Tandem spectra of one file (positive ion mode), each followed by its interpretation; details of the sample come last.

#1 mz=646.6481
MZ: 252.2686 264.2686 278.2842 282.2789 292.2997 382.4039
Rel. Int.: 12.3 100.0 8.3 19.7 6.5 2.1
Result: Ion formula C43H84NO2+; adduct and structure open. Class: Sphingolipids. Retention 1540 s.
Fragment ions: 252.2686 C17H34N+; 264.2686 C18H34N+; 278.2842 C19H36N+; 282.2789 C18H36NO+; 292.2997 C20H38N+

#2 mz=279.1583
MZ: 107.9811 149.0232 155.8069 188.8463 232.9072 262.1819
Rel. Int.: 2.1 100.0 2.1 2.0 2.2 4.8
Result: Ion C16H23O4+, likely [M+H]+ of C16H22O4; structure open. Class: Benzene and substituted derivatives. Retention 1540 s.
Fragment ions: 149.0232 C8H5O3+
Chance of each structure for C16H22O4 [M+H]+: Diisobutyl phthalate, CC(C)COC(=O)c1ccccc1C(=O)OCC(C)C, p=0.29; Dibutyl phthalate, CCCCOC(=O)c1ccccc1C(=O)OCCCC, p=0.08; Octyl hydrogen phthalate, CCCCCCCCOC(=O)c1ccccc1C(=O)O, p=0.06; MEHP, CCCCC(CC)COC(=O)c1ccccc1C(=O)O, p=0.05; something else, p=0.52

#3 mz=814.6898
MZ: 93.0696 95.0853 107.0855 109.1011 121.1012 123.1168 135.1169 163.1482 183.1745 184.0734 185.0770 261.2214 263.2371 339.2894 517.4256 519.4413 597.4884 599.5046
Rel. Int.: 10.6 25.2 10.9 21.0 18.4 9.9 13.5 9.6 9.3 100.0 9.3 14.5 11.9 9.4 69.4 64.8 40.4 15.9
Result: triacylglycerol; TG 48:5; C51H88O6; [M+NH4]+. Retention 1541 s.
Fragment ions: 93.0696 C7H9+; 95.0853 C7H11+; 107.0855 C8H11+; 109.1011 C8H13+; 121.1012 C9H13+; 123.1168 C9H15+; 135.1169 C10H15+; 163.1482 C12H19+; 183.1745 C12H23O+; 261.2214 C18H29O+; 263.2371 C18H31O+; 339.2894 C21H39O3+; 517.4256 C33H57O4+; 519.4413 C33H59O4+; 597.4884 C39H65O4+; 599.5046 C39H67O4+

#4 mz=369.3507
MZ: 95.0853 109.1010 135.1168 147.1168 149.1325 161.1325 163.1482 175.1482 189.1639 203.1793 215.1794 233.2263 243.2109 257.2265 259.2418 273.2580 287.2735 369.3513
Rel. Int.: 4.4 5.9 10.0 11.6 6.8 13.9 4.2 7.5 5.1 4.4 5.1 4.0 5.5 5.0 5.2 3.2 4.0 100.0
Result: Ion formula C27H45+; adduct and structure open. Class: Steroids and steroid derivatives. Retention 1543 s.
Fragment ions: 95.0853 C7H11+; 109.1010 C8H13+; 135.1168 C10H15+; 147.1168 C11H15+; 149.1325 C11H17+; 161.1325 C12H17+; 163.1482 C12H19+; 175.1482 C13H19+; 189.1639 C14H21+; 203.1793 C15H23+; 215.1794 C16H23+; 233.2263 C17H29+; 243.2109 C18H27+; 257.2265 C19H29+; 259.2418 C19H31+; 273.2580 C20H33+ (C7H12 lost); 287.2735 C21H35+ (C6H10 lost); 369.3513 C27H45+ (precursor)

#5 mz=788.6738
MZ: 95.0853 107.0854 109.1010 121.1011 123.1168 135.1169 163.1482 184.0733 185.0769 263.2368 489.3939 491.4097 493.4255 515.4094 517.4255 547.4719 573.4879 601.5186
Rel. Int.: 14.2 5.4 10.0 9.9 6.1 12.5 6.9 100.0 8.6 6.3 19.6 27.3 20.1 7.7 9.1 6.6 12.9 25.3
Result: Level 3: TG 46:4 | C49H86O6 | [M+NH4]+. Retention 1544 s.
Fragment ions: 95.0853 C7H11+; 107.0854 C8H11+; 109.1010 C8H13+; 121.1011 C9H13+; 123.1168 C9H15+; 135.1169 C10H15+; 163.1482 C12H19+; 263.2368 C18H31O+; 489.3939 C31H53O4+; 491.4097 C31H55O4+; 493.4255 C31H57O4+; 515.4094 C33H55O4+; 517.4255 C33H57O4+; 547.4719 C35H63O4+; 573.4879 C37H65O4+; 601.5186 C39H69O4+

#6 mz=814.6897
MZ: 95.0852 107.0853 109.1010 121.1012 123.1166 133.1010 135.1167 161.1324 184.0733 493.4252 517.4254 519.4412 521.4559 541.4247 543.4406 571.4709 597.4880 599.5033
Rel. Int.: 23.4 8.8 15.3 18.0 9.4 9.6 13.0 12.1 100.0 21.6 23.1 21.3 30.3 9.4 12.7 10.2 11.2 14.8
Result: Lipid: TG 48:5 (C51H88O6, [M+NH4]+). Sum composition; the individual chains are not resolved. Retention 1551 s.
Fragment ions: 95.0852 C7H11+; 107.0853 C8H11+; 109.1010 C8H13+; 121.1012 C9H13+; 123.1166 C9H15+; 133.1010 C10H13+; 135.1167 C10H15+; 161.1324 C12H17+; 493.4252 C31H57O4+; 517.4254 C33H57O4+; 519.4412 C33H59O4+; 521.4559 C33H61O4+; 541.4247 C35H57O4+; 543.4406 C35H59O4+; 571.4709 C37H63O4+; 597.4880 C39H65O4+; 599.5033 C39H67O4+

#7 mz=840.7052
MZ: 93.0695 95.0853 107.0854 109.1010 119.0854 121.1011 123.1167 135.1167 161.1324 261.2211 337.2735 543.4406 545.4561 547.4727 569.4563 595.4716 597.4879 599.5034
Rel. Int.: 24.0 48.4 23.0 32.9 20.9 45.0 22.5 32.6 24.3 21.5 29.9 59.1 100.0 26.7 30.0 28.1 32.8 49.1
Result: Level 3: TG 50:6 | C53H90O6 | [M+NH4]+. Retention 1552 s.
Fragment ions: 93.0695 C7H9+; 95.0853 C7H11+; 107.0854 C8H11+; 109.1010 C8H13+; 119.0854 C9H11+; 121.1011 C9H13+; 123.1167 C9H15+; 135.1167 C10H15+; 161.1324 C12H17+; 261.2211 C18H29O+; 337.2735 C21H37O3+; 543.4406 C35H59O4+; 545.4561 C35H61O4+; 547.4727 C35H63O4+; 569.4563 C37H61O4+; 595.4716 C39H63O4+; 597.4879 C39H65O4+; 599.5034 C39H67O4+

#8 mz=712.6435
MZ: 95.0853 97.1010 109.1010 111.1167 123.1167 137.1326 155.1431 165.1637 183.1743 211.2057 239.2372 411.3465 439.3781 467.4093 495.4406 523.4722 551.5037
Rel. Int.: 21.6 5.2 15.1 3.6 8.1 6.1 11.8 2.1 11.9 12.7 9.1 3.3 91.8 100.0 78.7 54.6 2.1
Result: Level 3: TG 40:0 | C43H82O6 | [M+NH4]+. Retention 1554 s.
Fragment ions: 95.0853 C7H11+; 97.1010 C7H13+; 109.1010 C8H13+; 123.1167 C9H15+; 137.1326 C10H17+; 155.1431 C10H19O+; 183.1743 C12H23O+; 211.2057 C14H27O+; 239.2372 C16H31O+; 439.3781 C27H51O4+; 467.4093 C29H55O4+; 495.4406 C31H59O4+; 523.4722 C33H63O4+

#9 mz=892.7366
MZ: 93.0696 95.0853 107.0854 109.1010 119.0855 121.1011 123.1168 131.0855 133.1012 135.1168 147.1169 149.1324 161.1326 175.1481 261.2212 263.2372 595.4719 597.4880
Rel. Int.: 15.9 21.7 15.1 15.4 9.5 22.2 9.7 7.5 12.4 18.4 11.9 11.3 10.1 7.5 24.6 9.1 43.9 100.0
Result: triacylglycerol; TG 54:8; C57H94O6; [M+NH4]+. Retention 1557 s.
Fragment ions: 93.0696 C7H9+; 95.0853 C7H11+; 107.0854 C8H11+; 109.1010 C8H13+; 119.0855 C9H11+; 121.1011 C9H13+; 123.1168 C9H15+; 131.0855 C10H11+; 133.1012 C10H13+; 135.1168 C10H15+; 147.1169 C11H15+; 149.1324 C11H17+; 161.1326 C12H17+; 175.1481 C13H19+; 261.2212 C18H29O+; 263.2372 C18H31O+; 595.4719 C39H63O4+; 597.4880 C39H65O4+

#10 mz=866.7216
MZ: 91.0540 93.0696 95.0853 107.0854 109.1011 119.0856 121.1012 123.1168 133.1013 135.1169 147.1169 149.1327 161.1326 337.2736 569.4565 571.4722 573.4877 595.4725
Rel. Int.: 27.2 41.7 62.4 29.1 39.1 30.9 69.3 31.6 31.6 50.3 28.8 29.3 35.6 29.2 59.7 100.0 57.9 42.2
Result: triacylglycerol; TG 52:7; C55H92O6; [M+NH4]+. Only the total of carbons and double bonds is known. Retention 1559 s.
Fragment ions: 91.0540 C7H7+; 93.0696 C7H9+; 95.0853 C7H11+; 107.0854 C8H11+; 109.1011 C8H13+; 119.0856 C9H11+; 121.1012 C9H13+; 123.1168 C9H15+; 133.1013 C10H13+; 135.1169 C10H15+; 147.1169 C11H15+; 149.1327 C11H17+; 161.1326 C12H17+; 337.2736 C21H37O3+; 569.4565 C37H61O4+; 571.4722 C37H63O4+; 573.4877 C37H65O4+; 595.4725 C39H63O4+

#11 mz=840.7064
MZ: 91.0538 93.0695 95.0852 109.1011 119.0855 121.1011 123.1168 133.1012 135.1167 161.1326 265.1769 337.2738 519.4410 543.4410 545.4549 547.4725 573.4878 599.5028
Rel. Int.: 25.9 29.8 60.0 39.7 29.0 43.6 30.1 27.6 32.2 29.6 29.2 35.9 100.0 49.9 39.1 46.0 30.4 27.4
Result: triacylglycerol; TG 50:6; C53H90O6; [M+NH4]+. Retention 1560 s.
Fragment ions: 91.0538 C7H7+; 93.0695 C7H9+; 95.0852 C7H11+; 109.1011 C8H13+; 119.0855 C9H11+; 121.1011 C9H13+; 123.1168 C9H15+; 133.1012 C10H13+; 135.1167 C10H15+; 161.1326 C12H17+; 337.2738 C21H37O3+; 519.4410 C33H59O4+; 543.4410 C35H59O4+; 545.4549 C35H61O4+; 547.4725 C35H63O4+; 573.4878 C37H65O4+; 599.5028 C39H67O4+

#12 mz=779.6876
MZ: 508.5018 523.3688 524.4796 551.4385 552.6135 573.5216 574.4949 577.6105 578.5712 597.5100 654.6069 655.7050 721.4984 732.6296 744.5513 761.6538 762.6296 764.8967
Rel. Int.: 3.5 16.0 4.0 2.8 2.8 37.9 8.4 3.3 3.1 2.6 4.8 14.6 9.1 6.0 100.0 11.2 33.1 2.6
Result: Not annotated. Retention 1562 s.

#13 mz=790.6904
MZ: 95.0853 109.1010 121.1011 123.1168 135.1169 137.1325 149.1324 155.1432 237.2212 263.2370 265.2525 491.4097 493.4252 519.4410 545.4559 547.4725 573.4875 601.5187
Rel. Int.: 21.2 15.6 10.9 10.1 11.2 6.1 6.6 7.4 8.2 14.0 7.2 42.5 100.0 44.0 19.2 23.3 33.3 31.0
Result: triacylglycerol; TG 46:3; C49H88O6; [M+NH4]+. Retention 1563 s.
Fragment ions: 95.0853 C7H11+; 109.1010 C8H13+; 121.1011 C9H13+; 123.1168 C9H15+; 135.1169 C10H15+; 137.1325 C10H17+; 149.1324 C11H17+; 155.1432 C10H19O+; 237.2212 C16H29O+; 263.2370 C18H31O+; 265.2525 C18H33O+; 491.4097 C31H55O4+; 493.4252 C31H57O4+; 519.4410 C33H59O4+; 545.4559 C35H61O4+; 547.4725 C35H63O4+; 573.4875 C37H65O4+; 601.5187 C39H69O4+

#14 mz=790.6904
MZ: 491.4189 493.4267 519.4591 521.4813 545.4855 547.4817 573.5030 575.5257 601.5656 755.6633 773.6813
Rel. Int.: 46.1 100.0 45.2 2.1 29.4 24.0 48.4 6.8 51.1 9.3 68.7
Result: Ion formula C49H92NO6+; adduct and structure open. Class: Glycerolipids. Retention 1564 s.
Fragment ions: 493.4267 C31H57O4+; 575.5257 C34H71O6+

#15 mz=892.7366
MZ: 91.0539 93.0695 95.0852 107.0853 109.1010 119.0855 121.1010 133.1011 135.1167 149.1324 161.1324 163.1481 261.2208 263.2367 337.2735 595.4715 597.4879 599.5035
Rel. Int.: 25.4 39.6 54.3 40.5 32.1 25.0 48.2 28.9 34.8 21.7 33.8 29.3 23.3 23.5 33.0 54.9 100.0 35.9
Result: Level 3: TG 54:8 | C57H94O6 | [M+NH4]+. Retention 1566 s.
Fragment ions: 91.0539 C7H7+; 93.0695 C7H9+; 95.0852 C7H11+; 107.0853 C8H11+; 109.1010 C8H13+; 119.0855 C9H11+; 121.1010 C9H13+; 133.1011 C10H13+; 135.1167 C10H15+; 149.1324 C11H17+; 161.1324 C12H17+; 163.1481 C12H19+; 261.2208 C18H29O+; 263.2367 C18H31O+; 337.2735 C21H37O3+; 595.4715 C39H63O4+; 597.4879 C39H65O4+; 599.5035 C39H67O4+

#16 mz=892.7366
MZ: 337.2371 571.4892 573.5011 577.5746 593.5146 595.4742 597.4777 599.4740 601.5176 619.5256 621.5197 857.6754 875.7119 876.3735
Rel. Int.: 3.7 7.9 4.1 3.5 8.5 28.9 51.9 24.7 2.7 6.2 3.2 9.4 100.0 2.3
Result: Ion C57H98NO6+, likely [M+NH4]+ of C57H94O6; structure open. Class: Glycerolipids. Retention 1566 s.
Fragment ions: 571.4892 C41H63O+; 573.5011 C41H65O+; 593.5146 C37H69O5+; 595.4742 C39H63O4+; 875.7119 C57H95O6+ (NH3 lost)

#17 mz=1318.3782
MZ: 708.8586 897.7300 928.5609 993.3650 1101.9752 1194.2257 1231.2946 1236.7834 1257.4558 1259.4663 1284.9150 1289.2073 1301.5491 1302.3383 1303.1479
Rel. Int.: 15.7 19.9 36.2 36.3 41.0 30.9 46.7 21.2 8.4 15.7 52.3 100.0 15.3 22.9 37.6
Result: Unassigned. Retention 1567 s.

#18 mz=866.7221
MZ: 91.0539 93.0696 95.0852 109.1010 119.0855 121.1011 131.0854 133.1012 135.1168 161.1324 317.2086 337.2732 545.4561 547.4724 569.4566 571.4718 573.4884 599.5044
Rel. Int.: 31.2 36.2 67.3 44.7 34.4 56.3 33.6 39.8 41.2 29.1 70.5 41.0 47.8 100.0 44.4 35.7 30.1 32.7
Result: Lipid: TG 52:7 (C55H92O6, [M+NH4]+). Retention 1568 s.
Fragment ions: 91.0539 C7H7+; 93.0696 C7H9+; 95.0852 C7H11+; 109.1010 C8H13+; 119.0855 C9H11+; 121.1011 C9H13+; 131.0854 C10H11+; 133.1012 C10H13+; 135.1168 C10H15+; 161.1324 C12H17+; 337.2732 C21H37O3+; 545.4561 C35H61O4+; 547.4724 C35H63O4+; 569.4566 C37H61O4+; 571.4718 C37H63O4+; 573.4884 C37H65O4+; 599.5044 C39H67O4+

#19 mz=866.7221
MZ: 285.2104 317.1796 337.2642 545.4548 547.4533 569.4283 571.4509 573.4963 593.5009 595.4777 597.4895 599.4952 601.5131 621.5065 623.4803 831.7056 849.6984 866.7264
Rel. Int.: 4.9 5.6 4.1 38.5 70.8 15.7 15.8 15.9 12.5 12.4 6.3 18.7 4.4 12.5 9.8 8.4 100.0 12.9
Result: Ion formula probably C55H96NO6+. Retention 1569 s.
Fragment ions: 545.4548 C35H61O4+; 593.5009 C36H67NO5+•; 595.4777 C35H65NO6+•; 597.4895 C39H65O4+; 621.5065 C38H69O6+; 849.6984 C55H93O6+ (NH3 lost); 866.7264 C55H96NO6+ (precursor)

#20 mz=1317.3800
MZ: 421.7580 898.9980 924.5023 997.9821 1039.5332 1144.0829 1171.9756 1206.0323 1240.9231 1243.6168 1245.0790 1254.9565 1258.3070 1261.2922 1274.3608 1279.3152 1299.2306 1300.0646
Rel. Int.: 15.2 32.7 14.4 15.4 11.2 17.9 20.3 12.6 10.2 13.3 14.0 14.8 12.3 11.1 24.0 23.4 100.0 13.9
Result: Unassigned. Retention 1569 s.

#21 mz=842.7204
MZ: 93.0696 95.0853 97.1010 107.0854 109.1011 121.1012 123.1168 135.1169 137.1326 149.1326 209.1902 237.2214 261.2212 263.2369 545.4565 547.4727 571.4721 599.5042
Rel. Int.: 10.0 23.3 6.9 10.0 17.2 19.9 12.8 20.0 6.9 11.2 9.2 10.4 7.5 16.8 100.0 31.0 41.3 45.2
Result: Lipid: TG 50:5 (C53H92O6, [M+NH4]+). Retention 1572 s.
Fragment ions: 93.0696 C7H9+; 95.0853 C7H11+; 97.1010 C7H13+; 107.0854 C8H11+; 109.1011 C8H13+; 121.1012 C9H13+; 123.1168 C9H15+; 135.1169 C10H15+; 137.1326 C10H17+; 149.1326 C11H17+; 209.1902 C14H25O+; 237.2214 C16H29O+; 261.2212 C18H29O+; 263.2369 C18H31O+; 545.4565 C35H61O4+; 547.4727 C35H63O4+; 571.4721 C37H63O4+; 599.5042 C39H67O4+

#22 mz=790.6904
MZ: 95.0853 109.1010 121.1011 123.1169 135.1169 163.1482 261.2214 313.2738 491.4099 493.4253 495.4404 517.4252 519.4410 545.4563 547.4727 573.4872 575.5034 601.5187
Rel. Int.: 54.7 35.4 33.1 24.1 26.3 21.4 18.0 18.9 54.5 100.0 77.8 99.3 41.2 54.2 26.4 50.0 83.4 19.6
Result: Level 3: TG 46:3 | C49H88O6 | [M+NH4]+. Retention 1573 s.
Fragment ions: 95.0853 C7H11+; 109.1010 C8H13+; 121.1011 C9H13+; 123.1169 C9H15+; 135.1169 C10H15+; 163.1482 C12H19+; 261.2214 C18H29O+; 313.2738 C19H37O3+; 491.4099 C31H55O4+; 493.4253 C31H57O4+; 495.4404 C31H59O4+; 517.4252 C33H57O4+; 519.4410 C33H59O4+; 545.4563 C35H61O4+; 547.4727 C35H63O4+; 573.4872 C37H65O4+; 575.5034 C37H67O4+; 601.5187 C39H69O4+

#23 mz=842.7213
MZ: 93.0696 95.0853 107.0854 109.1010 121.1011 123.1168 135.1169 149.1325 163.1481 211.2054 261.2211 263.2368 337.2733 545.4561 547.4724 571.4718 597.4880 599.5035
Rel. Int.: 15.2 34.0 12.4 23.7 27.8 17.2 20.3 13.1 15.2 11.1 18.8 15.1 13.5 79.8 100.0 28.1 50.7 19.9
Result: Lipid: TG 50:5 (C53H92O6, [M+NH4]+). Retention 1580 s.
Fragment ions: 93.0696 C7H9+; 95.0853 C7H11+; 107.0854 C8H11+; 109.1010 C8H13+; 121.1011 C9H13+; 123.1168 C9H15+; 135.1169 C10H15+; 149.1325 C11H17+; 163.1481 C12H19+; 211.2054 C14H27O+; 261.2211 C18H29O+; 263.2368 C18H31O+; 337.2733 C21H37O3+; 545.4561 C35H61O4+; 547.4724 C35H63O4+; 571.4718 C37H63O4+; 597.4880 C39H65O4+; 599.5035 C39H67O4+

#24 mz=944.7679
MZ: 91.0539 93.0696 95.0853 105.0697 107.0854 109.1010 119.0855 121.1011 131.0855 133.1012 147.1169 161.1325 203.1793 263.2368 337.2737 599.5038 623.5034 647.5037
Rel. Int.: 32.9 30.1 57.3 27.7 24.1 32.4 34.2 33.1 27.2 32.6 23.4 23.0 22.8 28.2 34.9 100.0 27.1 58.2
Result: Lipid: TG 58:10 (C61H98O6, [M+NH4]+). Retention 1588 s.
Fragment ions: 91.0539 C7H7+; 93.0696 C7H9+; 95.0853 C7H11+; 105.0697 C8H9+; 107.0854 C8H11+; 109.1010 C8H13+; 119.0855 C9H11+; 121.1011 C9H13+; 131.0855 C10H11+; 133.1012 C10H13+; 147.1169 C11H15+; 161.1325 C12H17+; 203.1793 C15H23+; 263.2368 C18H31O+; 337.2737 C21H37O3+; 599.5038 C39H67O4+; 623.5034 C41H67O4+; 647.5037 C43H67O4+

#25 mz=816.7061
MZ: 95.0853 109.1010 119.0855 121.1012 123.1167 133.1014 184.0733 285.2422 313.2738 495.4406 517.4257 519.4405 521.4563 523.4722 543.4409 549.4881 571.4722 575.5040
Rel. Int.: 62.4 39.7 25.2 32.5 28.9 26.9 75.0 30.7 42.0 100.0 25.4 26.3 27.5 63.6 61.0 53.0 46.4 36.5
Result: [M+NH4]+ of TG 48:4, C51H90O6 (rule-based lipid annotation). Retention 1588 s.
Fragment ions: 95.0853 C7H11+; 109.1010 C8H13+; 119.0855 C9H11+; 121.1012 C9H13+; 123.1167 C9H15+; 133.1014 C10H13+; 285.2422 C17H33O3+; 313.2738 C19H37O3+; 495.4406 C31H59O4+; 517.4257 C33H57O4+; 519.4405 C33H59O4+; 521.4563 C33H61O4+; 523.4722 C33H63O4+; 543.4409 C35H59O4+; 549.4881 C35H65O4+; 571.4722 C37H63O4+; 575.5040 C37H67O4+

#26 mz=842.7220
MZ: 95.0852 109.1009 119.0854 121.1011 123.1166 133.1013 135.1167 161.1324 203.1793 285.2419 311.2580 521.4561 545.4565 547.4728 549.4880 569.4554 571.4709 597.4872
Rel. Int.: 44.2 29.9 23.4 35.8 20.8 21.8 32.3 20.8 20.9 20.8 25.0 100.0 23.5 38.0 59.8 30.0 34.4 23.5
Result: Lipid: TG 50:5 (C53H92O6, [M+NH4]+). Retention 1589 s.
Fragment ions: 95.0852 C7H11+; 109.1009 C8H13+; 119.0854 C9H11+; 121.1011 C9H13+; 123.1166 C9H15+; 133.1013 C10H13+; 135.1167 C10H15+; 161.1324 C12H17+; 203.1793 C15H23+; 285.2419 C17H33O3+; 311.2580 C19H35O3+; 521.4561 C33H61O4+; 545.4565 C35H61O4+; 547.4728 C35H63O4+; 549.4880 C35H65O4+; 569.4554 C37H61O4+; 571.4709 C37H63O4+; 597.4872 C39H65O4+

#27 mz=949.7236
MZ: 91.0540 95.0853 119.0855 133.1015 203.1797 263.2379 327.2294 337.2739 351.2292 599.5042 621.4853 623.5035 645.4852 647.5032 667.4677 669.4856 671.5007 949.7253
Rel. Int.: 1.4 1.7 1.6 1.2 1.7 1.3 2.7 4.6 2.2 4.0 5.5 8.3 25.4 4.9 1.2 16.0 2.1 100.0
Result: Ion formula probably C61H98NaO6+. Retention 1591 s.
Fragment ions: 91.0540 C7H7+; 95.0853 C7H11+; 119.0855 C9H11+; 133.1015 C10H13+; 203.1797 C15H23+; 263.2379 C18H31O+; 327.2294 C20H32NaO2+; 337.2739 C21H37O3+; 351.2292 C22H32NaO2+; 599.5042 C39H67O4+; 623.5035 C41H67O4+; 667.4677 C43H64NaO4+; 949.7253 C61H98NaO6+ (precursor)

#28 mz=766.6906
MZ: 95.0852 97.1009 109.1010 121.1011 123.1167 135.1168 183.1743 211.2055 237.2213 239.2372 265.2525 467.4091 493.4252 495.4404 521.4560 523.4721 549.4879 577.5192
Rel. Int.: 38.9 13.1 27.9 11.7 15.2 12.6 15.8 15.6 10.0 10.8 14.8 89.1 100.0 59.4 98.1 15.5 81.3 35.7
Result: triacylglycerol; TG 44:1; C47H88O6; [M+NH4]+. Retention 1592 s.
Fragment ions: 95.0852 C7H11+; 97.1009 C7H13+; 109.1010 C8H13+; 121.1011 C9H13+; 123.1167 C9H15+; 135.1168 C10H15+; 183.1743 C12H23O+; 211.2055 C14H27O+; 237.2213 C16H29O+; 239.2372 C16H31O+; 265.2525 C18H33O+; 467.4091 C29H55O4+; 493.4252 C31H57O4+; 495.4404 C31H59O4+; 521.4560 C33H61O4+; 523.4721 C33H63O4+; 549.4879 C35H65O4+; 577.5192 C37H69O4+

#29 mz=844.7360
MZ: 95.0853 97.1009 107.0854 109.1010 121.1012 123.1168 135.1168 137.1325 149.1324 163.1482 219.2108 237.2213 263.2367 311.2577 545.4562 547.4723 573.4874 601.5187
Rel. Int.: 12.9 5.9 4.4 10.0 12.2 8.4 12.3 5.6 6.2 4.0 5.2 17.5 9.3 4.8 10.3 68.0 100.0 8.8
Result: triacylglycerol; TG 50:4; C53H94O6; [M+NH4]+. Retention 1598 s.
Fragment ions: 95.0853 C7H11+; 97.1009 C7H13+; 107.0854 C8H11+; 109.1010 C8H13+; 121.1012 C9H13+; 123.1168 C9H15+; 135.1168 C10H15+; 137.1325 C10H17+; 149.1324 C11H17+; 219.2108 C16H27+; 237.2213 C16H29O+; 263.2367 C18H31O+; 311.2577 C19H35O3+; 545.4562 C35H61O4+; 547.4723 C35H63O4+; 573.4874 C37H65O4+; 601.5187 C39H69O4+

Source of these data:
MS platform: LTQ Velos ETD
Run type: pooled QC
Method: LC-MS/MS lipidomics positive mode
Data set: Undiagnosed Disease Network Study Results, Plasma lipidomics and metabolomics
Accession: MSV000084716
